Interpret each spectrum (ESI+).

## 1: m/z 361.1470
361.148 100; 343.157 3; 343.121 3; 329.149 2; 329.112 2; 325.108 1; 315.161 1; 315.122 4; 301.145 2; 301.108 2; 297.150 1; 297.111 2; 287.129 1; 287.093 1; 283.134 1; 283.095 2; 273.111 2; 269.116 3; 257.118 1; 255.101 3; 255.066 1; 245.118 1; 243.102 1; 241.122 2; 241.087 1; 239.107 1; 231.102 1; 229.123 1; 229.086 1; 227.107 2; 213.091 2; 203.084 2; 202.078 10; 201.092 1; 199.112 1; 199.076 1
No confident match or formula. Retention 4.3 min.

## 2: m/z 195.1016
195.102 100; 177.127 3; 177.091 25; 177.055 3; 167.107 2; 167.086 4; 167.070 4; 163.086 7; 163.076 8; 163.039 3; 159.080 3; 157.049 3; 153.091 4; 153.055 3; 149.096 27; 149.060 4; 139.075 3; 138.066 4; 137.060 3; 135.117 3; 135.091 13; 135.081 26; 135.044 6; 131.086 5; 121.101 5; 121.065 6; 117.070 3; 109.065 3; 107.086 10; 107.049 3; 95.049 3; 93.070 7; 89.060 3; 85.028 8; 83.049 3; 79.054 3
Ion C11H15O3+, likely [M+H]+ of C11H14O3; structure open. Retention 4.3 min.
Assigned peaks: 79.054 C6H7+; 83.049 C5H7O+; 85.028 C4H5O2+; 93.070 C7H9+; 95.049 C6H7O+; 107.049 C7H7O+; 107.086 C8H11+; 109.065 C7H9O+; 117.070 C9H9+; 121.065 C8H9O+; 121.101 C9H13+; 131.086 C10H11+; 135.044 C8H7O2+; 135.081 C9H11O+; 137.060 C8H9O2+; 139.075 C8H11O2+; 149.060 C9H9O2+; 149.096 C10H13O+; 153.055 C8H9O3+; 153.091 C9H13O2+; 159.080 C11H11O+; 163.076 C10H11O2+; 167.070 C9H11O3+; 167.107 C10H15O2+; 177.091 C11H13O2+; 195.102 C11H15O3+ precursor

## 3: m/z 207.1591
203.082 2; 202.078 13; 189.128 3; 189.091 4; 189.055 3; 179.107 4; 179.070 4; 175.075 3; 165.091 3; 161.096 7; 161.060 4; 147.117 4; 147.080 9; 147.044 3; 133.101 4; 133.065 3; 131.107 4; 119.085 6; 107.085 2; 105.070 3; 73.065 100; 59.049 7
Ion C10H23O4+, likely [M+H]+ of C10H22O4; structure open. Retention 4.3 min.
Assigned peaks: 59.049 C3H7O+; 73.065 C4H9O+; 119.085 C9H11+
Candidates for C10H22O4 [M+H]+, with the chance of each: COCC(C)OCC(C)OCC(C)O (23%); 2-[2-(2-methoxypropoxy)propoxy]propan-1-ol, COC(C)COC(C)COC(C)CO (3%); not listed (74%)

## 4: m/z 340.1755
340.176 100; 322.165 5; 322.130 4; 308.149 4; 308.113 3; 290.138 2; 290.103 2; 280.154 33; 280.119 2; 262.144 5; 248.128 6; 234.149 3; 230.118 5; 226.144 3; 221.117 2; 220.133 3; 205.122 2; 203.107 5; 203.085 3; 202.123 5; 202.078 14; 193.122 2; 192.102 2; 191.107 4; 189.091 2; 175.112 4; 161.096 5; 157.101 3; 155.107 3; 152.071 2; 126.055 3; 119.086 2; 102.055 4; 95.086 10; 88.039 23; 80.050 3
Ion C17H26NO6+, likely [M+H]+ of C17H25NO6; structure open. Retention 4.3 min.
Assigned peaks: 80.050 C5H6N+; 88.039 C3H6NO2+; 95.086 C7H11+; 102.055 C4H8NO2+; 119.086 C9H11+; 126.055 C6H8NO2+; 152.071 C8H10NO2+; 155.107 C9H15O2+; 157.101 C12H13+; 161.096 C11H13O+; 175.112 C12H15O+; 189.091 C12H13O2+; 191.107 C12H15O2+; 192.102 C11H14NO2+; 193.122 C12H17O2+; 202.123 C13H16NO+; 203.107 C13H15O2+; 205.122 C13H17O2+; 220.133 C13H18NO2+; 221.117 C13H17O3+; 226.144 C12H20NO3+; 230.118 C14H16NO2+; 234.149 C14H20NO2+; 248.128 C14H18NO3+; 262.144 C15H20NO3+; 280.119 C14H18NO5+; 280.154 C15H22NO4+; 290.138 C16H20NO4+; 308.149 C16H22NO5+; 322.165 C17H24NO5+; 340.176 C17H26NO6+ precursor

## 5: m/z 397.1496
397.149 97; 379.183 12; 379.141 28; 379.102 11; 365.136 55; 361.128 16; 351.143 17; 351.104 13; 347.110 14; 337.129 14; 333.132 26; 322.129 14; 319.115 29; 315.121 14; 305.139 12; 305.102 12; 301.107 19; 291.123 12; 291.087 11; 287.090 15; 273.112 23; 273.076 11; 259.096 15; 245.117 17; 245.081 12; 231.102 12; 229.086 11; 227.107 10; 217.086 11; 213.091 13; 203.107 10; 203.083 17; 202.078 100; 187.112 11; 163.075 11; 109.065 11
Ion C19H25O9+, likely [M+H]+ of C19H24O9; structure open. Retention 4.3 min.
Assigned peaks: 109.065 C7H9O+; 163.075 C10H11O2+; 187.112 C13H15O+; 203.107 C13H15O2+; 213.091 C14H13O2+; 217.086 C13H13O3+; 227.107 C15H15O2+; 229.086 C14H13O3+; 231.102 C14H15O3+; 245.081 C14H13O4+; 245.117 C15H17O3+; 259.096 C15H15O4+; 273.112 C16H17O4+; 291.087 C15H15O6+; 291.123 C16H19O5+; 301.107 C17H17O5+; 305.102 C16H17O6+; 305.139 C17H21O5+; 351.143 C18H23O7+; 361.128 C19H21O7+; 397.149 C19H25O9+ precursor

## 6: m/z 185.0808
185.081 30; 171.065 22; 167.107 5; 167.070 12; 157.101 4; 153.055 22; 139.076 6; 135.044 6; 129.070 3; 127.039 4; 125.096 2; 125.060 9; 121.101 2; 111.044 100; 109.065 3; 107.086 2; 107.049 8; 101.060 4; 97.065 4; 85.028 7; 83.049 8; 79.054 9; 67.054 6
Ion formula C9H13O4+; adduct and structure open. Retention 4.4 min.
Assigned peaks: 67.054 C5H7+; 79.054 C6H7+; 83.049 C5H7O+; 85.028 C4H5O2+; 107.049 C7H7O+; 111.044 C6H7O2+; 125.060 C7H9O2+; 135.044 C8H7O2+; 139.076 C8H11O2+; 153.055 C8H9O3+; 167.070 C9H11O3+; 171.065 C8H11O4+; 185.081 C9H13O4+ precursor

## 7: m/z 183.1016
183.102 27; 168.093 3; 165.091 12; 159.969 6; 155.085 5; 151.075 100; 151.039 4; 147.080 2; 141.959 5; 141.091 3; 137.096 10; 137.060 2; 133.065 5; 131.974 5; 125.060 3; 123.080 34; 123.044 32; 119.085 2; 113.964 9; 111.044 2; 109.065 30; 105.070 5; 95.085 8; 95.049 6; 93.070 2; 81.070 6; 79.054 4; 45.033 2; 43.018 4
Ion formula C10H15O3+; adduct and structure open. Retention 4.4 min.
Assigned peaks: 43.018 C2H3O+; 79.054 C6H7+; 81.070 C6H9+; 95.049 C6H7O+; 95.085 C7H11+; 105.070 C8H9+; 109.065 C7H9O+; 123.044 C7H7O2+; 123.080 C8H11O+; 133.065 C9H9O+; 137.096 C9H13O+; 151.075 C9H11O2+; 165.091 C10H13O2+; 183.102 C10H15O3+ precursor

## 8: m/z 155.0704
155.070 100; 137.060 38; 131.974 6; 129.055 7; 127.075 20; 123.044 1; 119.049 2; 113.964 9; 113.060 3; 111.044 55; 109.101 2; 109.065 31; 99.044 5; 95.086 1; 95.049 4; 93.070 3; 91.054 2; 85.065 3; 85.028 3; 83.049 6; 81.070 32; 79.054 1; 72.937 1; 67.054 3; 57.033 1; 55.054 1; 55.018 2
Ion formula C8H11O3+; adduct and structure open. Retention 4.4 min.
Assigned peaks: 67.054 C5H7+; 81.070 C6H9+; 83.049 C5H7O+; 85.028 C4H5O2+; 85.065 C5H9O+; 91.054 C7H7+; 93.070 C7H9+; 95.049 C6H7O+; 99.044 C5H7O2+; 109.065 C7H9O+; 111.044 C6H7O2+; 113.060 C6H9O2+; 127.075 C7H11O2+; 129.055 C6H9O3+; 137.060 C8H9O2+; 155.070 C8H11O3+ precursor

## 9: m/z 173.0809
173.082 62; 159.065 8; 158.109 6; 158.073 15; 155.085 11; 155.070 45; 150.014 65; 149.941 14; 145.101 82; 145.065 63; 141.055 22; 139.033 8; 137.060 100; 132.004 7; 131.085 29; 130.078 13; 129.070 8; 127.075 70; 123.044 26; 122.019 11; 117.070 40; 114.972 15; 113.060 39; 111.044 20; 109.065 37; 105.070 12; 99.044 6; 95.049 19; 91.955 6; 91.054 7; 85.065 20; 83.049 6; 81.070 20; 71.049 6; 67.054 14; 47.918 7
Ion formula C8H13O4+; adduct and structure open. Retention 4.4 min.
Assigned peaks: 67.054 C5H7+; 71.049 C4H7O+; 81.070 C6H9+; 83.049 C5H7O+; 85.065 C5H9O+; 91.054 C7H7+; 95.049 C6H7O+; 99.044 C5H7O2+; 109.065 C7H9O+; 111.044 C6H7O2+; 113.060 C6H9O2+; 123.044 C7H7O2+; 127.075 C7H11O2+; 137.060 C8H9O2+; 141.055 C7H9O3+; 155.070 C8H11O3+; 159.065 C7H11O4+; 173.082 C8H13O4+ precursor

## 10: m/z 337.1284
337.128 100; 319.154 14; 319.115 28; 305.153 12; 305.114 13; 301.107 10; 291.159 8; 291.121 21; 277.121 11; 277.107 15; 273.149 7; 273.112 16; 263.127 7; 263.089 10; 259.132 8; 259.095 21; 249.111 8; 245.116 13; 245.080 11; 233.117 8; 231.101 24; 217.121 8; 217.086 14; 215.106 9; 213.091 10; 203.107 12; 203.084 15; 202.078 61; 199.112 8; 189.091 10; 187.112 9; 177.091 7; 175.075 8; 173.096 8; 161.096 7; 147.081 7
Ion formula C17H21O7+; adduct and structure open. Retention 4.4 min.
Assigned peaks: 147.081 C10H11O+; 161.096 C11H13O+; 173.096 C12H13O+; 175.075 C11H11O2+; 177.091 C11H13O2+; 187.112 C13H15O+; 189.091 C12H13O2+; 199.112 C14H15O+; 203.107 C13H15O2+; 213.091 C14H13O2+; 215.106 C14H15O2+; 217.086 C13H13O3+; 217.121 C14H17O2+; 231.101 C14H15O3+; 233.117 C14H17O3+; 259.095 C15H15O4+; 259.132 C16H19O3+; 263.127 C15H19O4+; 273.112 C16H17O4+; 277.107 C15H17O5+; 301.107 C17H17O5+; 337.128 C17H21O7+ precursor

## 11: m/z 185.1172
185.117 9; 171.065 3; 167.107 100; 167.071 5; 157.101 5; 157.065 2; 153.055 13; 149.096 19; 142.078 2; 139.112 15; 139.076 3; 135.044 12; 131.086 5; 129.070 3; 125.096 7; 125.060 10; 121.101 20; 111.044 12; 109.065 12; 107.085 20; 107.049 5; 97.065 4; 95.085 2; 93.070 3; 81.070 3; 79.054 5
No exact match. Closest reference: Loliolide, CC1(C)CC(O)CC2(C)OC(=O)C=C12 ([M+H]+ 197.1172), shifted by -12.0000 (-C). Likely C10H16O3, observed as [M+H]+. Treat the relationship as a lead only. Retention 4.4 min.
Assigned peaks: 79.054 C6H7+; 81.070 C6H9+; 93.070 C7H9+; 95.085 C7H11+; 97.065 C6H9O+; 107.049 C7H7O+; 107.085 C8H11+; 109.065 C7H9O+; 111.044 C6H7O2+; 121.101 C9H13+; 125.060 C7H9O2+; 125.096 C8H13O+; 131.086 C10H11+; 139.076 C8H11O2+; 139.112 C9H15O+; 149.096 C10H13O+; 167.107 C10H15O2+; 185.117 C10H17O3+ precursor

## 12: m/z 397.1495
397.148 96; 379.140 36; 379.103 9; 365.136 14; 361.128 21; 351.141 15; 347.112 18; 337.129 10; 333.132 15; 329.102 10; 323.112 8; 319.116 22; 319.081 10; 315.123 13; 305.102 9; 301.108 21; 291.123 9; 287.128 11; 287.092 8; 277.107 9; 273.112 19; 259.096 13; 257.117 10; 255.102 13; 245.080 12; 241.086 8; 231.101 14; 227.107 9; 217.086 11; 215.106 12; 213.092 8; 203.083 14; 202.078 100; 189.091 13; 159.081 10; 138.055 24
Ion C19H25O9+, likely [M+H]+ of C19H24O9; structure open. Retention 4.5 min.
Assigned peaks: 159.081 C11H11O+; 189.091 C12H13O2+; 213.092 C14H13O2+; 215.106 C14H15O2+; 217.086 C13H13O3+; 227.107 C15H15O2+; 231.101 C14H15O3+; 245.080 C14H13O4+; 255.102 C16H15O3+; 257.117 C16H17O3+; 259.096 C15H15O4+; 273.112 C16H17O4+; 277.107 C15H17O5+; 287.092 C16H15O5+; 287.128 C17H19O4+; 291.123 C16H19O5+; 301.108 C17H17O5+; 305.102 C16H17O6+; 315.123 C18H19O5+; 319.081 C16H15O7+; 323.112 C16H19O7+; 329.102 C18H17O6+; 337.129 C17H21O7+; 347.112 C18H19O7+; 361.128 C19H21O7+; 397.148 C19H25O9+ precursor

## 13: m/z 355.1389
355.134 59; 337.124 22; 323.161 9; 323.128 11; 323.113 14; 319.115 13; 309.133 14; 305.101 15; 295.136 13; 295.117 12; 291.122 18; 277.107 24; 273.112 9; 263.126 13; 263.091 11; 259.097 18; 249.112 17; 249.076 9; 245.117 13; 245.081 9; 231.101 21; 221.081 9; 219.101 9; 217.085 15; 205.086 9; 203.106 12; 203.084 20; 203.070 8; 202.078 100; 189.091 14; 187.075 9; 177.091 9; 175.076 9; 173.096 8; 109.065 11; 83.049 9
Not annotated. Retention 4.5 min.

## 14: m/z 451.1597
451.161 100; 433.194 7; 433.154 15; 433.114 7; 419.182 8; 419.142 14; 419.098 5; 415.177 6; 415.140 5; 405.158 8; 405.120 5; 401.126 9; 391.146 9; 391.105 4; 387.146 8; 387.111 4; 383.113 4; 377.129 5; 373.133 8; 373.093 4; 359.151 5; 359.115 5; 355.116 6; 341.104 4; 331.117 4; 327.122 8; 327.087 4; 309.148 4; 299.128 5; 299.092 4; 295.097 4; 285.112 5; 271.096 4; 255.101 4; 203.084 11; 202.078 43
Unassigned. Retention 4.5 min.

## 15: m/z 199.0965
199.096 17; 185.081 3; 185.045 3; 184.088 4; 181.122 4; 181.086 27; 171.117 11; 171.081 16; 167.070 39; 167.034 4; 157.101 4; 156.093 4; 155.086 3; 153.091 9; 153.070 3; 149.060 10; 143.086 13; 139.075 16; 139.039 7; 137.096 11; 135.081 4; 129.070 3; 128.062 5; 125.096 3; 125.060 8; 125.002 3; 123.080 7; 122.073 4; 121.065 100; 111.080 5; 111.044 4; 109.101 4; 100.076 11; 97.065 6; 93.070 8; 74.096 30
Ion C10H15O4+, likely [M+H]+ of C10H14O4; structure open. Retention 4.5 min.
Assigned peaks: 93.070 C7H9+; 97.065 C6H9O+; 111.044 C6H7O2+; 111.080 C7H11O+; 121.065 C8H9O+; 123.080 C8H11O+; 125.060 C7H9O2+; 135.081 C9H11O+; 137.096 C9H13O+; 139.039 C7H7O3+; 139.075 C8H11O2+; 149.060 C9H9O2+; 153.091 C9H13O2+; 167.070 C9H11O3+; 181.086 C10H13O3+; 199.096 C10H15O4+ precursor

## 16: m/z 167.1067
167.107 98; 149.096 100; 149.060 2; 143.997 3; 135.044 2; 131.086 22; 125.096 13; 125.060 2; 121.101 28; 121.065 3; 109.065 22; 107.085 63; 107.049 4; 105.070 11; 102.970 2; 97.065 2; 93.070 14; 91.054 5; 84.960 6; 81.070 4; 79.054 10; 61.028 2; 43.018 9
Ion formula C10H15O2+; adduct and structure open. Possibly formed in the source. Retention 4.5 min.
Assigned peaks: 43.018 C2H3O+; 79.054 C6H7+; 81.070 C6H9+; 91.054 C7H7+; 93.070 C7H9+; 105.070 C8H9+; 107.085 C8H11+; 109.065 C7H9O+; 121.101 C9H13+; 125.096 C8H13O+; 131.086 C10H11+; 149.096 C10H13O+; 167.107 C10H15O2+ precursor

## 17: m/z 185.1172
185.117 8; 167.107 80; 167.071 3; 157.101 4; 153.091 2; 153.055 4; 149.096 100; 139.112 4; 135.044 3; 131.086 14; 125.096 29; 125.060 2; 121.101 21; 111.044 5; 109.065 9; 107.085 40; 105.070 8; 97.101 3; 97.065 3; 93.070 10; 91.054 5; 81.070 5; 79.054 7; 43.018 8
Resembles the [M+H]+ spectrum of Loliolide (CC1(C)CC(O)CC2(C)OC(=O)C=C12, m/z 197.1172); the precursor differs by -C. That gives C10H16O3 ([M+H]+). Treat the relationship as a lead only. Retention 4.5 min.
Assigned peaks: 79.054 C6H7+; 81.070 C6H9+; 91.054 C7H7+; 93.070 C7H9+; 97.065 C6H9O+; 97.101 C7H13+; 105.070 C8H9+; 107.085 C8H11+; 109.065 C7H9O+; 111.044 C6H7O2+; 121.101 C9H13+; 125.060 C7H9O2+; 125.096 C8H13O+; 131.086 C10H11+; 139.112 C9H15O+; 149.096 C10H13O+; 167.107 C10H15O2+; 185.117 C10H17O3+ precursor

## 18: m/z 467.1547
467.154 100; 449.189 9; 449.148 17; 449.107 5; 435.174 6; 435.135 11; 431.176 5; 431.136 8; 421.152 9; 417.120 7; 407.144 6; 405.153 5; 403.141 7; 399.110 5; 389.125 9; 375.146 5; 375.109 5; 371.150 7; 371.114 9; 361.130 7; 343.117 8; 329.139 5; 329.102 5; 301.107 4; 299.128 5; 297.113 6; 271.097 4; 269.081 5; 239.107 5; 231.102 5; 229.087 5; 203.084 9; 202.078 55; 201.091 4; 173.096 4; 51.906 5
Unassigned. Retention 4.6 min.

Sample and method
Listed for the study as a whole: Synechococcus, environmental samples
MS platform: Orbitrap Exploris 480
Method: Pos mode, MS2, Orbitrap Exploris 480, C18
Material: DOM extract with medium algal extract (15 ug)
Project: DOM Interlab Ring Trial LCMS - Lab 26
